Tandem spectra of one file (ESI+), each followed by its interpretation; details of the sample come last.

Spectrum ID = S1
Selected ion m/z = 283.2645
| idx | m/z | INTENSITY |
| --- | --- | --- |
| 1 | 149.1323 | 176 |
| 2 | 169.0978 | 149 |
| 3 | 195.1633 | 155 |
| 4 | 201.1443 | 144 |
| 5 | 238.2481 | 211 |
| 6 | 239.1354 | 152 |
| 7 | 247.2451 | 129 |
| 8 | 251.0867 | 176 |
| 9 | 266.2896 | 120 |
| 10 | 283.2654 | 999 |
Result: Not annotated. Elutes at 642 s.

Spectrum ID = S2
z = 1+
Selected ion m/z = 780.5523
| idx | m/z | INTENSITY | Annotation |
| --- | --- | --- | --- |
| 1 | 140.1434 | 144 | C9H18N+ |
| 2 | 146.9830 | 744 |  |
| 3 | 158.9621 | 164 |  |
| 4 | 171.1771 | 131 |  |
| 5 | 172.1080 | 146 | C10H15NNa+ |
| 6 | 184.0744 | 949 |  |
| 7 | 184.8903 | 154 |  |
| 8 | 226.9465 | 136 |  |
| 9 | 253.2738 | 161 |  |
| 10 | 263.2391 | 144 | C18H31O+ |
| 11 | 369.2837 | 172 |  |
| 12 | 424.3279 | 129 |  |
| 13 | 453.1609 | 184 |  |
| 14 | 466.2605 | 164 | C21H41NO8P+ |
| 15 | 467.2599 | 144 |  |
| 16 | 471.2260 | 134 |  |
| 17 | 477.3459 | 134 |  |
| 18 | 542.4943 | 305 |  |
| 19 | 543.5046 | 139 |  |
| 20 | 566.8948 | 154 |  |
| 21 | 575.5062 | 172 |  |
| 22 | 576.4966 | 282 |  |
| 23 | 645.9079 | 131 |  |
| 24 | 723.4910 | 255 | C39H73NaO8P+ loss of C3H7N |
| 25 | 725.5576 | 318 |  |
| 26 | 763.6627 | 134 |  |
| 27 | 766.3434 | 141 |  |
| 28 | 780.5522 | 999 | precursor |
Result: The ion is C42H80NNaO8P+. Class: Glycerophospholipids. Another ion of the same compound would help confirm this. Elutes at 766 s.

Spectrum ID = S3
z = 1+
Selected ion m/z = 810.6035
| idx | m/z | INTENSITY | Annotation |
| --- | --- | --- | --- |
| 1 | 184.0726 | 999 | C5H15NO4P+ |
| 2 | 226.9565 | 76 |  |
| 3 | 264.2798 | 105 |  |
| 4 | 265.2513 | 80 | C18H33O+ |
| 5 | 366.8820 | 88 |  |
| 6 | 376.8872 | 78 |  |
| 7 | 381.9227 | 76 |  |
| 8 | 400.8436 | 76 |  |
| 9 | 400.9113 | 84 |  |
| 10 | 427.2436 | 76 |  |
| 11 | 464.8581 | 95 |  |
| 12 | 467.3029 | 139 |  |
| 13 | 481.8175 | 88 |  |
| 14 | 491.1497 | 78 |  |
| 15 | 520.5818 | 103 | C36H74N+ |
| 16 | 543.3617 | 107 |  |
| 17 | 576.9658 | 103 |  |
| 18 | 599.1699 | 76 |  |
| 19 | 644.0206 | 116 |  |
| 20 | 676.8605 | 82 |  |
| 21 | 678.6636 | 103 |  |
| 22 | 698.9710 | 76 |  |
| 23 | 720.7368 | 101 |  |
| 24 | 750.5585 | 76 |  |
| 25 | 757.0718 | 89 |  |
| 26 | 769.5034 | 93 |  |
| 27 | 808.5769 | 158 |  |
| 28 | 808.6222 | 122 |  |
Result: phosphatidylcholine; PC 38:4; C46H84NO8P; [M+H]+. Elutes at 667 s.

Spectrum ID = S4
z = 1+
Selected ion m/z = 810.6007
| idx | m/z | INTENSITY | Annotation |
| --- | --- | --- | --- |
| 1 | 125.0014 | 78 |  |
| 2 | 125.9994 | 59 |  |
| 3 | 132.9808 | 41 |  |
| 4 | 166.0603 | 50 |  |
| 5 | 184.0737 | 999 |  |
| 6 | 185.0763 | 108 |  |
| 7 | 200.9467 | 40 |  |
| 8 | 226.9500 | 34 |  |
| 9 | 244.9780 | 37 |  |
| 10 | 257.9253 | 39 |  |
| 11 | 279.1855 | 33 |  |
| 12 | 366.9161 | 33 |  |
| 13 | 423.7211 | 44 |  |
| 14 | 439.1260 | 44 |  |
| 15 | 461.2007 | 33 |  |
| 16 | 481.8915 | 43 |  |
| 17 | 526.4785 | 39 |  |
| 18 | 536.9322 | 33 |  |
| 19 | 614.6525 | 46 | C43H84N+ |
| 20 | 623.4864 | 34 |  |
| 21 | 627.5081 | 36 |  |
| 22 | 652.6368 | 33 |  |
| 23 | 662.7834 | 39 |  |
| 24 | 725.7728 | 36 |  |
| 25 | 743.1395 | 35 |  |
| 26 | 808.5833 | 191 |  |
| 27 | 808.7576 | 33 |  |
| 28 | 810.5916 | 129 | precursor |
Result: Fragments are those of a phosphatidylcholine. Mass fits PC 38:4, C46H84NO8P, as [M+H]+. Only the total of carbons and double bonds is known. Elutes at 710 s.

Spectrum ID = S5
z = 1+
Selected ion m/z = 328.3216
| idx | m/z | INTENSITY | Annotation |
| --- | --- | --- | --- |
| 1 | 100.0696 | 73 |  |
| 2 | 108.0882 | 111 |  |
| 3 | 131.9706 | 109 |  |
| 4 | 150.8897 | 107 |  |
| 5 | 199.0385 | 80 |  |
| 6 | 203.0597 | 76 |  |
| 7 | 216.8594 | 82 |  |
| 8 | 224.9521 | 93 |  |
| 9 | 238.0563 | 98 |  |
| 10 | 248.8966 | 80 |  |
| 11 | 250.9448 | 78 |  |
| 12 | 253.9931 | 76 |  |
| 13 | 267.0955 | 82 |  |
| 14 | 267.2679 | 73 | C18H35O+ loss of C2H7NO |
| 15 | 276.1096 | 96 |  |
| 16 | 280.2940 | 95 |  |
| 17 | 283.2003 | 75 |  |
| 18 | 284.2932 | 76 | C18H38NO+ loss of C2H4O |
| 19 | 285.1932 | 91 |  |
| 20 | 286.1384 | 93 |  |
| 21 | 286.3088 | 109 | C18H40NO+ loss of C2H2O |
| 22 | 287.9457 | 69 |  |
| 23 | 297.1360 | 120 |  |
| 24 | 310.3093 | 999 | C20H40NO+ loss of H2O |
| 25 | 311.3184 | 269 |  |
| 26 | 323.0180 | 65 |  |
| 27 | 326.2164 | 180 |  |
| 28 | 328.3220 | 406 | precursor |
Result: The ion is C20H42NO2+. Elutes at 561 s.
Possible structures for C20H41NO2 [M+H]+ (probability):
  13% N,N-Dimethylsphingosine, CCCCCCCCCCCCCC=CC(O)C(CO)N(C)C
  6% 6-(tetradecylamino)hexanoic acid, CCCCCCCCCCCCCCNCCCCCC(=O)O
  81% something else

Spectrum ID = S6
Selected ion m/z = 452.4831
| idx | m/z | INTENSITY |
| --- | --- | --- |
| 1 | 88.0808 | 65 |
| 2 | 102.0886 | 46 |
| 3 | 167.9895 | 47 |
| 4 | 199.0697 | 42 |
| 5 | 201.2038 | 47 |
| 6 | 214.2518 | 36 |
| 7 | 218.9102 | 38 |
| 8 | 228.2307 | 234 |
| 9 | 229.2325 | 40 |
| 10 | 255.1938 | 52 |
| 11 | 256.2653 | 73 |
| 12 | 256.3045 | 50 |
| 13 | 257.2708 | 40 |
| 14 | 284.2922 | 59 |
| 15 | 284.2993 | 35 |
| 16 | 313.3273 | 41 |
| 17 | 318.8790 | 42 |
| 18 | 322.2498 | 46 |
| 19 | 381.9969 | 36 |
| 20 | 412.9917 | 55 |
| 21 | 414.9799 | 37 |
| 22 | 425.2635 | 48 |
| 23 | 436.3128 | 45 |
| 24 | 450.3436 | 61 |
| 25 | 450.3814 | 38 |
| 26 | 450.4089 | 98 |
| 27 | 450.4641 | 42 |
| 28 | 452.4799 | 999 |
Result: No annotation. Elutes at 835 s.

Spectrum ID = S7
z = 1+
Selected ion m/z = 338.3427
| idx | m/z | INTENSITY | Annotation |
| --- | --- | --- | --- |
| 1 | 102.0885 | 53 |  |
| 2 | 130.1219 | 77 | C7H16NO+ |
| 3 | 132.9809 | 83 |  |
| 4 | 135.0013 | 105 |  |
| 5 | 144.1367 | 58 | C8H18NO+ |
| 6 | 145.0964 | 60 |  |
| 7 | 150.1269 | 57 | C10H16N+ |
| 8 | 172.1681 | 68 | C10H22NO+ |
| 9 | 193.1889 | 74 |  |
| 10 | 198.2225 | 75 | C13H28N+ |
| 11 | 200.9610 | 57 |  |
| 12 | 202.9918 | 64 |  |
| 13 | 203.8575 | 56 |  |
| 14 | 254.9426 | 58 |  |
| 15 | 256.2629 | 907 | C16H34NO+ loss of C6H10 |
| 16 | 257.0697 | 45 |  |
| 17 | 257.2669 | 86 |  |
| 18 | 258.9590 | 45 |  |
| 19 | 259.0775 | 51 |  |
| 20 | 270.9770 | 49 |  |
| 21 | 287.1495 | 74 |  |
| 22 | 296.8859 | 45 |  |
| 23 | 298.3083 | 113 | C19H40NO+ loss of C3H4 |
| 24 | 299.3158 | 55 |  |
| 25 | 321.1288 | 69 |  |
| 26 | 324.1459 | 73 |  |
| 27 | 336.3371 | 64 |  |
| 28 | 338.3405 | 999 | precursor |
Result: The ion is C22H44NO+. Elutes at 787 s.

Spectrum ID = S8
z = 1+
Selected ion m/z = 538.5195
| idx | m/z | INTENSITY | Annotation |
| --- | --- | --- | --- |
| 1 | 109.1064 | 37 |  |
| 2 | 129.9870 | 33 |  |
| 3 | 150.1306 | 43 |  |
| 4 | 172.1109 | 33 |  |
| 5 | 199.9777 | 40 |  |
| 6 | 206.9066 | 33 |  |
| 7 | 207.1385 | 35 |  |
| 8 | 254.2449 | 60 | C16H32NO+ |
| 9 | 267.2650 | 36 |  |
| 10 | 268.9759 | 38 |  |
| 11 | 282.2794 | 999 | C18H36NO+ |
| 12 | 283.2802 | 295 |  |
| 13 | 284.2807 | 101 |  |
| 14 | 300.2893 | 627 | C18H38NO2+ |
| 15 | 301.2905 | 173 |  |
| 16 | 316.1519 | 34 |  |
| 17 | 319.8001 | 39 |  |
| 18 | 336.9234 | 68 |  |
| 19 | 344.8176 | 43 |  |
| 20 | 471.0990 | 35 |  |
| 21 | 473.0966 | 120 |  |
| 22 | 474.1062 | 103 |  |
| 23 | 475.0980 | 50 |  |
| 24 | 504.0241 | 39 |  |
| 25 | 536.3060 | 36 |  |
| 26 | 536.5159 | 69 |  |
| 27 | 536.6136 | 401 |  |
| 28 | 538.5204 | 71 | precursor |
Result: The ion is C34H68NO3+. Elutes at 800 s.

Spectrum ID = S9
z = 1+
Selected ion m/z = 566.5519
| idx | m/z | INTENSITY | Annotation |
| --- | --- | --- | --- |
| 1 | 128.1532 | 54 |  |
| 2 | 150.1254 | 141 |  |
| 3 | 158.9635 | 130 |  |
| 4 | 202.9946 | 67 |  |
| 5 | 226.9496 | 160 |  |
| 6 | 238.0718 | 55 |  |
| 7 | 253.2808 | 56 |  |
| 8 | 264.2680 | 387 | C18H34N+ |
| 9 | 278.2786 | 58 |  |
| 10 | 282.2778 | 999 | C18H36NO+ |
| 11 | 283.2789 | 168 |  |
| 12 | 300.2898 | 483 | C18H38NO2+ |
| 13 | 301.2918 | 293 | C22H37+ |
| 14 | 310.3101 | 704 | C20H40NO+ |
| 15 | 311.3099 | 261 |  |
| 16 | 312.3140 | 90 |  |
| 17 | 328.3177 | 345 | C20H42NO2+ |
| 18 | 329.3206 | 85 |  |
| 19 | 343.2226 | 53 |  |
| 20 | 362.9278 | 71 |  |
| 21 | 521.5850 | 53 |  |
| 22 | 527.4290 | 67 |  |
| 23 | 530.5243 | 65 | C36H68NO+ loss of 2 H2O |
| 24 | 548.5391 | 231 | C36H70NO2+ loss of H2O |
| 25 | 549.5431 | 108 |  |
| 26 | 564.5389 | 77 |  |
| 27 | 564.6081 | 77 |  |
| 28 | 566.5543 | 178 | precursor |
Result: Fragments are those of a ceramide. Mass fits Cer 18:1;O2/18:0, C36H71NO3, as [M+H]+. Double-bond positions are not determined. Elutes at 829 s.

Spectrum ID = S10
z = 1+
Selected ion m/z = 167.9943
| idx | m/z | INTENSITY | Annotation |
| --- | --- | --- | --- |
| 1 | 92.0474 | 13 | C6H6N+ loss of CS2 |
| 2 | 93.0556 | 14 |  |
| 3 | 94.9970 | 13 |  |
| 4 | 108.0030 | 25 |  |
| 5 | 109.0109 | 136 | C6H5S+ loss of CHNS |
| 6 | 109.1186 | 9 |  |
| 7 | 110.0187 | 77 |  |
| 8 | 112.0148 | 10 |  |
| 9 | 116.9290 | 16 |  |
| 10 | 124.0214 | 63 | C6H6NS+ loss of CS |
| 11 | 125.0239 | 13 |  |
| 12 | 125.9853 | 17 |  |
| 13 | 134.0062 | 16 |  |
| 14 | 135.0133 | 261 |  |
| 15 | 136.0202 | 121 | C7H6NS+ loss of S |
| 16 | 137.0151 | 16 |  |
| 17 | 137.1088 | 9 |  |
| 18 | 138.0201 | 13 |  |
| 19 | 139.9783 | 11 |  |
| 20 | 143.9955 | 11 |  |
| 21 | 145.0050 | 10 |  |
| 22 | 148.0331 | 14 |  |
| 23 | 150.0006 | 8 |  |
| 24 | 151.0949 | 11 |  |
| 25 | 162.0046 | 14 |  |
| 26 | 165.0102 | 15 |  |
| 27 | 166.0293 | 12 |  |
| 28 | 167.9933 | 999 | precursor |
Result: Formula C7H5NS2, ion [M+H]+. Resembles 2-Mercaptobenzothiazole (S=c1[nH]c2ccccc2s1) but not peak for peak; possibly an isomer. Class: Benzothiazoles. Elutes at 300 s.

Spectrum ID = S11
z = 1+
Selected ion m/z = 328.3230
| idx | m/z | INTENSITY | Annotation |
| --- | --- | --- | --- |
| 1 | 95.0857 | 12 | C7H11+ |
| 2 | 109.1010 | 12 | C8H13+ |
| 3 | 123.1173 | 5 |  |
| 4 | 137.1341 | 6 |  |
| 5 | 267.2674 | 19 | C18H35O+ loss of C2H7NO |
| 6 | 286.3122 | 8 | C18H40NO+ loss of C2H2O |
| 7 | 310.3092 | 66 | C20H40NO+ loss of H2O |
| 8 | 311.2946 | 155 | C20H39O2+ loss of NH3 |
| 9 | 312.2959 | 27 |  |
| 10 | 328.3210 | 999 | precursor |
Result: The ion is C20H42NO2+. Class: Organonitrogen compounds. Elutes at 715 s.

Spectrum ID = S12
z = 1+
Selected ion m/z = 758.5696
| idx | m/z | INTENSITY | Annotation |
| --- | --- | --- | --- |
| 1 | 124.9989 | 52 | C2H6O4P+ |
| 2 | 184.0738 | 999 |  |
| 3 | 185.0760 | 87 |  |
| 4 | 226.9505 | 35 |  |
| 5 | 666.4880 | 36 |  |
| 6 | 703.5803 | 30 |  |
| 7 | 725.5579 | 80 |  |
| 8 | 726.5522 | 41 |  |
| 9 | 756.5406 | 70 |  |
| 10 | 758.5687 | 272 | precursor |
Result: PC 34:2, C42H80NO8P, [M+H]+; phosphatidylcholine by its class-specific fragments. Elutes at 765 s.

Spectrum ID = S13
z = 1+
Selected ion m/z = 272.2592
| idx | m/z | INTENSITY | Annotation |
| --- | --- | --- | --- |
| 1 | 109.1018 | 22 | C8H13+ |
| 2 | 111.1174 | 49 | C8H15+ |
| 3 | 112.1203 | 20 |  |
| 4 | 112.9902 | 23 |  |
| 5 | 123.1143 | 26 |  |
| 6 | 127.0628 | 25 |  |
| 7 | 132.9304 | 26 |  |
| 8 | 137.0158 | 23 |  |
| 9 | 139.1369 | 21 |  |
| 10 | 180.9442 | 30 |  |
| 11 | 188.9195 | 30 |  |
| 12 | 192.9344 | 22 |  |
| 13 | 201.0371 | 22 |  |
| 14 | 201.1669 | 25 |  |
| 15 | 202.9208 | 23 |  |
| 16 | 210.2301 | 28 |  |
| 17 | 211.2041 | 129 | C14H27O+ loss of C2H7NO |
| 18 | 211.9841 | 21 |  |
| 19 | 212.2076 | 22 |  |
| 20 | 213.9794 | 22 |  |
| 21 | 215.0491 | 31 |  |
| 22 | 235.2001 | 21 |  |
| 23 | 243.0723 | 20 |  |
| 24 | 249.9118 | 23 |  |
| 25 | 254.2461 | 97 | C16H32NO+ loss of H2O |
| 26 | 255.2301 | 327 | C16H31O2+ loss of NH3 |
| 27 | 256.2357 | 52 |  |
| 28 | 272.2577 | 999 | precursor |
Result: Likely formula C16H33NO2 ([M+H]+, ion C16H34NO2+). Elutes at 565 s.
Possible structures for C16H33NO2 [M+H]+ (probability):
  43% Myristoyl Ethanolamide, CCCCCCCCCCCCCC(=O)NCCO
  3% N-(3-hydroxypropyl)tridecanamide, CCCCCCCCCCCCC(=O)NCCCO
  54% something else

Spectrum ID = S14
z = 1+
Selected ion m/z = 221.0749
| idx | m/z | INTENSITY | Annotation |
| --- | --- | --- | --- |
| 1 | 109.0107 | 136 | C6H5S+ |
| 2 | 112.9922 | 40 |  |
| 3 | 116.0462 | 38 |  |
| 4 | 117.0542 | 72 |  |
| 5 | 125.0227 | 40 |  |
| 6 | 131.0010 | 49 |  |
| 7 | 134.0062 | 44 | C7H4NS+ loss of C4H9NO |
| 8 | 136.0217 | 179 | C7H6NS+ loss of C4H7NO |
| 9 | 137.0226 | 34 |  |
| 10 | 138.0152 | 34 |  |
| 11 | 145.0937 | 41 |  |
| 12 | 149.0247 | 55 |  |
| 13 | 150.0377 | 275 | C8H8NS+ loss of C3H5NO |
| 14 | 151.0387 | 42 |  |
| 15 | 171.0675 | 44 |  |
| 16 | 175.0279 | 40 |  |
| 17 | 176.0357 | 48 |  |
| 18 | 177.0480 | 347 | C9H9N2S+ loss of C2H4O |
| 19 | 178.0536 | 34 |  |
| 20 | 179.1760 | 42 |  |
| 21 | 187.0256 | 36 |  |
| 22 | 188.0413 | 48 |  |
| 23 | 189.0443 | 73 |  |
| 24 | 192.0505 | 37 |  |
| 25 | 198.9232 | 33 |  |
| 26 | 198.9793 | 46 |  |
| 27 | 203.0623 | 67 | C11H11N2S+ loss of H2O |
| 28 | 221.0739 | 999 | precursor |
Result: Level 3: C11H12N2OS | [M+H]+ | 2-(4-Morpholinyl)benzothiazole or isomer | c1ccc2sc(N3CCOCC3)nc2c1. Compound class: Organoheterocyclic compounds / Benzothiazoles. Elutes at 311 s.

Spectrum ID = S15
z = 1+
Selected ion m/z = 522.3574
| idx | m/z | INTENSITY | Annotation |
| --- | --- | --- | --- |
| 1 | 98.9835 | 58 | H4O4P+ |
| 2 | 124.9964 | 62 |  |
| 3 | 164.1501 | 71 |  |
| 4 | 172.1105 | 73 | C12H14N+ |
| 5 | 173.1146 | 61 |  |
| 6 | 184.0725 | 999 | C5H15NO4P+ |
| 7 | 185.0761 | 70 |  |
| 8 | 276.8892 | 81 |  |
| 9 | 327.3677 | 61 |  |
| 10 | 341.9038 | 58 |  |
| 11 | 350.8710 | 86 |  |
| 12 | 363.0002 | 61 |  |
| 13 | 407.8065 | 58 |  |
| 14 | 412.2272 | 63 |  |
| 15 | 416.8099 | 59 |  |
| 16 | 420.7931 | 62 |  |
| 17 | 431.9211 | 79 |  |
| 18 | 439.1145 | 82 |  |
| 19 | 443.3870 | 67 |  |
| 20 | 444.2968 | 69 |  |
| 21 | 448.8642 | 61 |  |
| 22 | 449.5179 | 78 |  |
| 23 | 462.3255 | 62 |  |
| 24 | 479.3144 | 86 | C24H48O7P+ loss of C2H5N |
| 25 | 502.7910 | 78 |  |
| 26 | 505.3558 | 59 |  |
| 27 | 519.8235 | 69 |  |
| 28 | 522.3535 | 410 | precursor |
Result: The ion is C26H53NO7P+. Class: Glycerophospholipids. Elutes at 555 s.

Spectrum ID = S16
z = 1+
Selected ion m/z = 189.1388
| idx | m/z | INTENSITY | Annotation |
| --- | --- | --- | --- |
| 1 | 106.9059 | 97 |  |
| 2 | 133.0913 | 83 |  |
| 3 | 134.0642 | 77 |  |
| 4 | 134.0957 | 592 | C9H12N+ loss of C3H5N |
| 5 | 135.1047 | 152 |  |
| 6 | 144.0795 | 83 | C10H10N+ loss of C2H7N |
| 7 | 146.0956 | 79 | C10H12N+ loss of C2H5N |
| 8 | 148.1119 | 111 | C10H14N+ loss of C2H3N |
| 9 | 149.1198 | 475 |  |
| 10 | 149.1520 | 44 |  |
| 11 | 150.1216 | 55 |  |
| 12 | 158.1003 | 76 |  |
| 13 | 159.0954 | 66 |  |
| 14 | 160.1098 | 73 |  |
| 15 | 161.1023 | 97 |  |
| 16 | 172.9788 | 48 |  |
| 17 | 173.1074 | 111 | C11H13N2+ loss of CH4 |
| 18 | 174.1087 | 32 |  |
| 19 | 174.1298 | 75 |  |
| 20 | 175.1291 | 61 |  |
| 21 | 187.0344 | 65 |  |
| 22 | 187.1242 | 62 |  |
| 23 | 189.1386 | 999 | precursor |
Result: The ion is C12H17N2+. Elutes at 863 s.

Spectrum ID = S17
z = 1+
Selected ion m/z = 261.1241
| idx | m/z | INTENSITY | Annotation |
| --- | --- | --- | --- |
| 1 | 96.9250 | 55 |  |
| 2 | 98.0614 | 153 | C5H8NO+ |
| 3 | 107.0481 | 278 | C7H7O+ |
| 4 | 113.0721 | 46 | C5H9N2O+ |
| 5 | 119.0488 | 87 | C8H7O+ |
| 6 | 122.0563 | 42 |  |
| 7 | 127.0872 | 47 | C6H11N2O+ |
| 8 | 131.0028 | 78 |  |
| 9 | 136.0750 | 595 | C8H10NO+ |
| 10 | 137.0700 | 84 | C7H9N2O+ |
| 11 | 139.9830 | 46 |  |
| 12 | 147.0445 | 72 | C9H7O2+ |
| 13 | 147.9507 | 46 |  |
| 14 | 151.9277 | 43 |  |
| 15 | 153.0648 | 85 | C7H9N2O2+ |
| 16 | 154.0735 | 180 |  |
| 17 | 155.0794 | 333 | C7H11N2O2+ |
| 18 | 156.0818 | 49 |  |
| 19 | 163.0018 | 44 |  |
| 20 | 173.0069 | 44 |  |
| 21 | 175.0047 | 45 |  |
| 22 | 179.9653 | 42 |  |
| 23 | 181.0321 | 44 |  |
| 24 | 194.9072 | 44 |  |
| 25 | 233.1259 | 46 | C13H17N2O2+ loss of CO |
| 26 | 234.1253 | 43 |  |
| 27 | 239.0395 | 48 |  |
| 28 | 261.1226 | 999 | precursor |
Result: The ion is C14H17N2O3+. Class: Carboxylic acids and derivatives. Elutes at 121 s.

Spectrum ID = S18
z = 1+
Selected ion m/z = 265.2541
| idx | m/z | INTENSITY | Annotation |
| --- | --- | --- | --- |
| 1 | 92.0544 | 70 |  |
| 2 | 93.0726 | 83 |  |
| 3 | 95.0889 | 113 |  |
| 4 | 107.0864 | 200 | C8H11+ |
| 5 | 109.1013 | 79 | C8H13+ |
| 6 | 110.1002 | 71 |  |
| 7 | 111.0797 | 97 | C7H11O+ |
| 8 | 111.1174 | 76 | C8H15+ |
| 9 | 121.0971 | 138 |  |
| 10 | 122.1057 | 77 |  |
| 11 | 123.1137 | 138 |  |
| 12 | 135.1178 | 147 | C10H15+ |
| 13 | 149.1297 | 318 |  |
| 14 | 151.1499 | 148 |  |
| 15 | 155.1387 | 70 |  |
| 16 | 163.1459 | 106 | C12H19+ |
| 17 | 164.1680 | 84 |  |
| 18 | 165.1598 | 130 |  |
| 19 | 177.1619 | 305 | C13H21+ loss of C5H12O |
| 20 | 179.1763 | 126 |  |
| 21 | 181.1557 | 66 |  |
| 22 | 191.1792 | 77 | C14H23+ loss of C4H10O |
| 23 | 223.2102 | 96 |  |
| 24 | 232.2670 | 89 |  |
| 25 | 247.2411 | 868 | C18H31+ loss of H2O |
| 26 | 248.2442 | 272 |  |
| 27 | 263.1335 | 97 |  |
| 28 | 265.2517 | 999 | precursor |
Result: The ion is C18H33O+. Elutes at 713 s.

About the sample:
Source: Actinomyces sp. XH001
Acquired on: maXis
This injection: material: biofilm extract
Study: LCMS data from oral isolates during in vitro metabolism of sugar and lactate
